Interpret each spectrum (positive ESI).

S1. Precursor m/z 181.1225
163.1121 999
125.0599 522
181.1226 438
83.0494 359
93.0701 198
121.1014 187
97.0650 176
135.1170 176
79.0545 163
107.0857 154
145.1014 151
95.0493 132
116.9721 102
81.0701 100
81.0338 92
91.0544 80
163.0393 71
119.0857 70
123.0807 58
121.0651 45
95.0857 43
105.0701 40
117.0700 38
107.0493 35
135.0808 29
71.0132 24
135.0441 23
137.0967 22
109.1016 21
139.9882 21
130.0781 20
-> Ion C11H17O2+, likely [M+H]+ of C11H16O2; structure open. RT = 734 s.
Peak formulas, by exact mass: m/z 79.0545 C6H7+ (loss of C5H10O2) | m/z 81.0338 C5H5O+ (loss of C6H12O) | m/z 81.0701 C6H9+ (loss of C5H8O2) | m/z 83.0494 C5H7O+ (loss of C6H10O) | m/z 91.0544 C7H7+ (loss of C4H10O2) | m/z 93.0701 C7H9+ (loss of C4H8O2) | m/z 95.0493 C6H7O+ (loss of C5H10O) | m/z 95.0857 C7H11+ (loss of C4H6O2) | m/z 97.0650 C6H9O+ (loss of C5H8O) | m/z 105.0701 C8H9+ (loss of C3H8O2) | m/z 107.0857 C8H11+ (loss of C3H6O2) | m/z 119.0857 C9H11+ (loss of C2H6O2) | m/z 121.0651 C8H9O+ (loss of C3H8O) | m/z 121.1014 C9H13+ (loss of C2H4O2) | m/z 123.0807 C8H11O+ (loss of C3H6O) | m/z 125.0599 C7H9O2+ (loss of C4H8) | m/z 135.1170 C10H15+ (loss of CH2O2) | m/z 145.1014 C11H13+ (loss of 2 H2O) | m/z 163.1121 C11H15O+ (loss of H2O) | m/z 181.1226 precursor
Structure candidates for C11H16O2 [M+H]+, most likely first: 3-methyl-1-(7-oxabicyclo[2.2.1]heptan-2-yl)but-2-en-1-one, CC(C)=CC(=O)C1CC2CCC1O2 10% | 2,2-dimethyl-5,6,7,8-tetrahydro-3H-chromen-4-one, CC1(C)CC(=O)C2=C(CCCC2)O1 6% | CC(C)=CC(=O)CC1CCCC1=O (in silico) 3% | something else 81%

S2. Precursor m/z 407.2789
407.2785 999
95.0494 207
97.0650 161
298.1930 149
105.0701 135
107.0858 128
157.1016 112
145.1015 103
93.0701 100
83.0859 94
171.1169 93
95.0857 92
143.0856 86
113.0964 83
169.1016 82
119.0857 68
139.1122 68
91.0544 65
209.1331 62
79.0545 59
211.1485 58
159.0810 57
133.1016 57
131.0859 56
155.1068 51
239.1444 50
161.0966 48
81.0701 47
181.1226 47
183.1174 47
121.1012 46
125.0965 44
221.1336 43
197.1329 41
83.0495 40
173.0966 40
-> Composition C24H39O5+; not identified further. Another ion of the same compound would help confirm this. RT = 739 s.
Peak formulas, by exact mass: m/z 79.0545 C6H7+ | m/z 81.0701 C6H9+ | m/z 83.0495 C5H7O+ | m/z 83.0859 C6H11+ | m/z 91.0544 C7H7+ | m/z 93.0701 C7H9+ | m/z 95.0494 C6H7O+ | m/z 95.0857 C7H11+ | m/z 97.0650 C6H9O+ | m/z 105.0701 C8H9+ | m/z 107.0858 C8H11+ | m/z 113.0964 C7H13O+ | m/z 119.0857 C9H11+ | m/z 121.1012 C9H13+ | m/z 125.0965 C8H13O+ | m/z 131.0859 C10H11+ | m/z 133.1016 C10H13+ | m/z 139.1122 C9H15O+ | m/z 143.0856 C11H11+ | m/z 145.1015 C11H13+ | m/z 155.1068 C9H15O2+ | m/z 157.1016 C12H13+ | m/z 159.0810 C11H11O+ | m/z 161.0966 C11H13O+ | m/z 169.1016 C13H13+ | m/z 171.1169 C13H15+ | m/z 173.0966 C12H13O+ | m/z 181.1226 C11H17O2+ | m/z 183.1174 C14H15+ | m/z 197.1329 C15H17+ | m/z 209.1331 C16H17+ (loss of C8H22O5) | m/z 211.1485 C16H19+ (loss of C8H20O5) | m/z 221.1336 C17H17+ (loss of C7H22O5) | m/z 407.2785 precursor

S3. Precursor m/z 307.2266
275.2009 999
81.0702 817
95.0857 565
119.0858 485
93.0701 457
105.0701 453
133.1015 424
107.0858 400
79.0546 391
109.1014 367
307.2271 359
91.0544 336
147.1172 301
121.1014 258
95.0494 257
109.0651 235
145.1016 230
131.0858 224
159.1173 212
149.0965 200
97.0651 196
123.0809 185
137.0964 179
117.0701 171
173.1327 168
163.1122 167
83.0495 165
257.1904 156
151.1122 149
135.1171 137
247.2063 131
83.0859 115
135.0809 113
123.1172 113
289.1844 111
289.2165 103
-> Composition C19H31O3+; not identified further. RT = 736 s.
Peak formulas, by exact mass: m/z 79.0546 C6H7+ | m/z 81.0702 C6H9+ | m/z 83.0495 C5H7O+ | m/z 83.0859 C6H11+ | m/z 91.0544 C7H7+ | m/z 93.0701 C7H9+ | m/z 95.0494 C6H7O+ | m/z 95.0857 C7H11+ | m/z 97.0651 C6H9O+ | m/z 105.0701 C8H9+ | m/z 107.0858 C8H11+ | m/z 109.0651 C7H9O+ (loss of C12H22O2) | m/z 109.1014 C8H13+ (loss of C11H18O3) | m/z 117.0701 C9H9+ (loss of C10H22O3) | m/z 119.0858 C9H11+ (loss of C10H20O3) | m/z 121.1014 C9H13+ (loss of C10H18O3) | m/z 123.0809 C8H11O+ (loss of C11H20O2) | m/z 123.1172 C9H15+ (loss of C10H16O3) | m/z 131.0858 C10H11+ (loss of C9H20O3) | m/z 133.1015 C10H13+ (loss of C9H18O3) | m/z 135.0809 C9H11O+ (loss of C10H20O2) | m/z 135.1171 C10H15+ (loss of C9H16O3) | m/z 137.0964 C9H13O+ (loss of C10H18O2) | m/z 145.1016 C11H13+ (loss of C8H18O3) | m/z 147.1172 C11H15+ (loss of C8H16O3) | m/z 149.0965 C10H13O+ (loss of C9H18O2) | m/z 151.1122 C10H15O+ (loss of C9H16O2) | m/z 159.1173 C12H15+ (loss of C7H16O3) | m/z 163.1122 C11H15O+ (loss of C8H16O2) | m/z 173.1327 C13H17+ (loss of C6H14O3) | m/z 247.2063 C17H27O+ (loss of C2H4O2) | m/z 257.1904 C18H25O+ (loss of CH6O2) | m/z 275.2009 C18H27O2+ (loss of CH4O) | m/z 289.2165 C19H29O2+ (loss of H2O) | m/z 307.2271 precursor

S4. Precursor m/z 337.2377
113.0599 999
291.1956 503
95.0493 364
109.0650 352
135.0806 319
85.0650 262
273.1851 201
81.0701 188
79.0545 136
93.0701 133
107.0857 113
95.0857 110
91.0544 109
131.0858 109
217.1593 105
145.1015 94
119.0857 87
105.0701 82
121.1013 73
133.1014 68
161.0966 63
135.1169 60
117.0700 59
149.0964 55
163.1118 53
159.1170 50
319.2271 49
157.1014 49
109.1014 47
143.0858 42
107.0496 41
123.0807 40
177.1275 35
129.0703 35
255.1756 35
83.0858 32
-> Composition C20H33O4+; not identified further. RT = 734 s.
Peak formulas, by exact mass: m/z 79.0545 C6H7+ | m/z 81.0701 C6H9+ | m/z 85.0650 C5H9O+ | m/z 91.0544 C7H7+ | m/z 93.0701 C7H9+ | m/z 95.0493 C6H7O+ | m/z 95.0857 C7H11+ | m/z 105.0701 C8H9+ | m/z 107.0496 C7H7O+ | m/z 107.0857 C8H11+ | m/z 109.0650 C7H9O+ | m/z 109.1014 C8H13+ | m/z 113.0599 C6H9O2+ | m/z 117.0700 C9H9+ | m/z 119.0857 C9H11+ | m/z 121.1013 C9H13+ | m/z 131.0858 C10H11+ | m/z 133.1014 C10H13+ | m/z 135.0806 C9H11O+ | m/z 135.1169 C10H15+ | m/z 143.0858 C11H11+ (loss of C9H22O4) | m/z 145.1015 C11H13+ (loss of C9H20O4) | m/z 149.0964 C10H13O+ (loss of C10H20O3) | m/z 157.1014 C12H13+ (loss of C8H20O4) | m/z 159.1170 C12H15+ (loss of C8H18O4) | m/z 161.0966 C11H13O+ (loss of C9H20O3) | m/z 163.1118 C11H15O+ (loss of C9H18O3) | m/z 217.1593 C15H21O+ (loss of C5H12O3) | m/z 273.1851 C18H25O2+ (loss of C2H8O2) | m/z 291.1956 C18H27O3+ (loss of C2H6O) | m/z 319.2271 C20H31O3+ (loss of H2O)

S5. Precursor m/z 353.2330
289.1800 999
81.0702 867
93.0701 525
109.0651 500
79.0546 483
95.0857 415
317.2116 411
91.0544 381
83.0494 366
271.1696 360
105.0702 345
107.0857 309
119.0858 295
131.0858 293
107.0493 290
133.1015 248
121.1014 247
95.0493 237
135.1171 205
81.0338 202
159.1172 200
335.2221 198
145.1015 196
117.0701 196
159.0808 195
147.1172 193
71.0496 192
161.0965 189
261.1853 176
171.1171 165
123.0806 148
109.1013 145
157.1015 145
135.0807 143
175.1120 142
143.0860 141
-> Composition C20H33O5+; not identified further. RT = 732 s.
Peak formulas, by exact mass: m/z 71.0496 C4H7O+ | m/z 79.0546 C6H7+ | m/z 81.0338 C5H5O+ | m/z 81.0702 C6H9+ | m/z 83.0494 C5H7O+ | m/z 91.0544 C7H7+ | m/z 93.0701 C7H9+ | m/z 95.0493 C6H7O+ | m/z 95.0857 C7H11+ | m/z 105.0702 C8H9+ | m/z 107.0493 C7H7O+ | m/z 107.0857 C8H11+ | m/z 109.0651 C7H9O+ | m/z 109.1013 C8H13+ | m/z 117.0701 C9H9+ | m/z 119.0858 C9H11+ | m/z 121.1014 C9H13+ | m/z 123.0806 C8H11O+ | m/z 131.0858 C10H11+ | m/z 133.1015 C10H13+ | m/z 135.0807 C9H11O+ | m/z 135.1171 C10H15+ | m/z 143.0860 C11H11+ | m/z 145.1015 C11H13+ | m/z 147.1172 C11H15+ | m/z 157.1015 C12H13+ (loss of C8H20O5) | m/z 159.0808 C11H11O+ (loss of C9H22O4) | m/z 159.1172 C12H15+ (loss of C8H18O5) | m/z 161.0965 C11H13O+ (loss of C9H20O4) | m/z 171.1171 C13H15+ (loss of C7H18O5) | m/z 175.1120 C12H15O+ (loss of C8H18O4) | m/z 261.1853 C17H25O2+ (loss of C3H8O3) | m/z 271.1696 C18H23O2+ (loss of C2H10O3) | m/z 289.1800 C18H25O3+ (loss of C2H8O2) | m/z 317.2116 C20H29O3+ (loss of 2 H2O) | m/z 335.2221 C20H31O4+ (loss of H2O)

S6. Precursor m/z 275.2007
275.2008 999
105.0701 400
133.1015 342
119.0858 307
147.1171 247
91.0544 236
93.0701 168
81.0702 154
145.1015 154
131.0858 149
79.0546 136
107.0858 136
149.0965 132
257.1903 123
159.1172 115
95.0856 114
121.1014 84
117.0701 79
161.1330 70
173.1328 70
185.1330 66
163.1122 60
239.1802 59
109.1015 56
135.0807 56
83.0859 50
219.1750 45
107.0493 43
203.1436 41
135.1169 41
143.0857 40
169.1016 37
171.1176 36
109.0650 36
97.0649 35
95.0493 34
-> Composition C18H27O2+; not identified further. Class: Fatty Acyls. RT = 738 s.
Peak formulas, by exact mass: m/z 79.0546 C6H7+ (loss of C12H20O2) | m/z 81.0702 C6H9+ (loss of C12H18O2) | m/z 83.0859 C6H11+ (loss of C12H16O2) | m/z 91.0544 C7H7+ (loss of C11H20O2) | m/z 93.0701 C7H9+ (loss of C11H18O2) | m/z 95.0493 C6H7O+ (loss of C12H20O) | m/z 95.0856 C7H11+ (loss of C11H16O2) | m/z 97.0649 C6H9O+ (loss of C12H18O) | m/z 105.0701 C8H9+ (loss of C10H18O2) | m/z 107.0493 C7H7O+ (loss of C11H20O) | m/z 107.0858 C8H11+ (loss of C10H16O2) | m/z 109.0650 C7H9O+ (loss of C11H18O) | m/z 109.1015 C8H13+ (loss of C10H14O2) | m/z 117.0701 C9H9+ (loss of C9H18O2) | m/z 119.0858 C9H11+ (loss of C9H16O2) | m/z 121.1014 C9H13+ (loss of C9H14O2) | m/z 131.0858 C10H11+ (loss of C8H16O2) | m/z 133.1015 C10H13+ (loss of C8H14O2) | m/z 135.0807 C9H11O+ (loss of C9H16O) | m/z 135.1169 C10H15+ (loss of C8H12O2) | m/z 143.0857 C11H11+ (loss of C7H16O2) | m/z 145.1015 C11H13+ (loss of C7H14O2) | m/z 147.1171 C11H15+ (loss of C7H12O2) | m/z 149.0965 C10H13O+ (loss of C8H14O) | m/z 159.1172 C12H15+ (loss of C6H12O2) | m/z 161.1330 C12H17+ (loss of C6H10O2) | m/z 163.1122 C11H15O+ (loss of C7H12O) | m/z 171.1176 C13H15+ (loss of C5H12O2) | m/z 173.1328 C13H17+ (loss of C5H10O2) | m/z 185.1330 C14H17+ (loss of C4H10O2) | m/z 203.1436 C14H19O+ (loss of C4H8O) | m/z 219.1750 C15H23O+ (loss of C3H4O) | m/z 239.1802 C18H23+ (loss of 2 H2O) | m/z 257.1903 C18H25O+ (loss of H2O) | m/z 275.2008 precursor

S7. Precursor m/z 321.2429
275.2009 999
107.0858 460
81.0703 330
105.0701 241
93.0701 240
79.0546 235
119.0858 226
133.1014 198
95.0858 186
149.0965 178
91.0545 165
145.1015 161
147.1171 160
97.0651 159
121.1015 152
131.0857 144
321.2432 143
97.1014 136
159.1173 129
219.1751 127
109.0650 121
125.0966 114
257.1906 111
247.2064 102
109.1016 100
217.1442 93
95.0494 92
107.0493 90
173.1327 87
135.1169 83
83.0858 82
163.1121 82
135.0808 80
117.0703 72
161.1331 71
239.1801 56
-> Composition C20H33O3+; not identified further. RT = 732 s.
Peak formulas, by exact mass: m/z 79.0546 C6H7+ | m/z 81.0703 C6H9+ | m/z 83.0858 C6H11+ | m/z 91.0545 C7H7+ | m/z 93.0701 C7H9+ | m/z 95.0494 C6H7O+ | m/z 95.0858 C7H11+ | m/z 97.0651 C6H9O+ | m/z 97.1014 C7H13+ | m/z 105.0701 C8H9+ | m/z 107.0493 C7H7O+ | m/z 107.0858 C8H11+ | m/z 109.0650 C7H9O+ | m/z 109.1016 C8H13+ | m/z 117.0703 C9H9+ | m/z 119.0858 C9H11+ | m/z 121.1015 C9H13+ | m/z 125.0966 C8H13O+ (loss of C12H20O2) | m/z 131.0857 C10H11+ (loss of C10H22O3) | m/z 133.1014 C10H13+ (loss of C10H20O3) | m/z 135.0808 C9H11O+ (loss of C11H22O2) | m/z 135.1169 C10H15+ (loss of C10H18O3) | m/z 145.1015 C11H13+ (loss of C9H20O3) | m/z 147.1171 C11H15+ (loss of C9H18O3) | m/z 149.0965 C10H13O+ (loss of C10H20O2) | m/z 159.1173 C12H15+ (loss of C8H18O3) | m/z 161.1331 C12H17+ (loss of C8H16O3) | m/z 163.1121 C11H15O+ (loss of C9H18O2) | m/z 173.1327 C13H17+ (loss of C7H16O3) | m/z 219.1751 C15H23O+ (loss of C5H10O2) | m/z 239.1801 C18H23+ (loss of C2H10O3) | m/z 247.2064 C17H27O+ (loss of C3H6O2) | m/z 257.1906 C18H25O+ (loss of C2H8O2) | m/z 275.2009 C18H27O2+ (loss of C2H6O) | m/z 321.2432 precursor

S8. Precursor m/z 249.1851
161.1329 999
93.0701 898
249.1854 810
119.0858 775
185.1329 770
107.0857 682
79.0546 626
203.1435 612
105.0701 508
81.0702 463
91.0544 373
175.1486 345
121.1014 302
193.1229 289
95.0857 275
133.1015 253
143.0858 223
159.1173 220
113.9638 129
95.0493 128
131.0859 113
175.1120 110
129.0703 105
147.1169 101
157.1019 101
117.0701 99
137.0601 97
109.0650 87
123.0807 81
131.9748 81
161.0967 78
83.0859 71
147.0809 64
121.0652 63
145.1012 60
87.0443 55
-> Composition C16H25O2+; not identified further. RT = 739 s.
Peak formulas, by exact mass: m/z 79.0546 C6H7+ (loss of C10H18O2) | m/z 81.0702 C6H9+ (loss of C10H16O2) | m/z 83.0859 C6H11+ (loss of C10H14O2) | m/z 87.0443 C4H7O2+ (loss of C12H18) | m/z 91.0544 C7H7+ (loss of C9H18O2) | m/z 93.0701 C7H9+ (loss of C9H16O2) | m/z 95.0493 C6H7O+ (loss of C10H18O) | m/z 95.0857 C7H11+ (loss of C9H14O2) | m/z 105.0701 C8H9+ (loss of C8H16O2) | m/z 107.0857 C8H11+ (loss of C8H14O2) | m/z 109.0650 C7H9O+ (loss of C9H16O) | m/z 117.0701 C9H9+ (loss of C7H16O2) | m/z 119.0858 C9H11+ (loss of C7H14O2) | m/z 121.0652 C8H9O+ (loss of C8H16O) | m/z 121.1014 C9H13+ (loss of C7H12O2) | m/z 123.0807 C8H11O+ (loss of C8H14O) | m/z 129.0703 C10H9+ (loss of C6H16O2) | m/z 131.0859 C10H11+ (loss of C6H14O2) | m/z 133.1015 C10H13+ (loss of C6H12O2) | m/z 137.0601 C8H9O2+ (loss of C8H16) | m/z 145.1012 C11H13+ (loss of C5H12O2) | m/z 147.0809 C10H11O+ (loss of C6H14O) | m/z 147.1169 C11H15+ (loss of C5H10O2) | m/z 159.1173 C12H15+ (loss of C4H10O2) | m/z 161.0967 C11H13O+ (loss of C5H12O) | m/z 161.1329 C12H17+ (loss of C4H8O2) | m/z 175.1120 C12H15O+ (loss of C4H10O) | m/z 175.1486 C13H19+ (loss of C3H6O2) | m/z 185.1329 C14H17+ (loss of C2H8O2) | m/z 193.1229 C12H17O2+ (loss of C4H8) | m/z 203.1435 C14H19O+ (loss of C2H6O) | m/z 249.1854 precursor

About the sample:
Species named by the depositors: Solanum lycopersicum
Mass spectrometer: Q Exactive
Sample metadata: extract: methanol-water (1:1); method: Scherzo column, positive ESI, Q Exactive; material: soil
Project: Tomato Endophyte Positive Mode
Keywords: Tomato, Endophyte
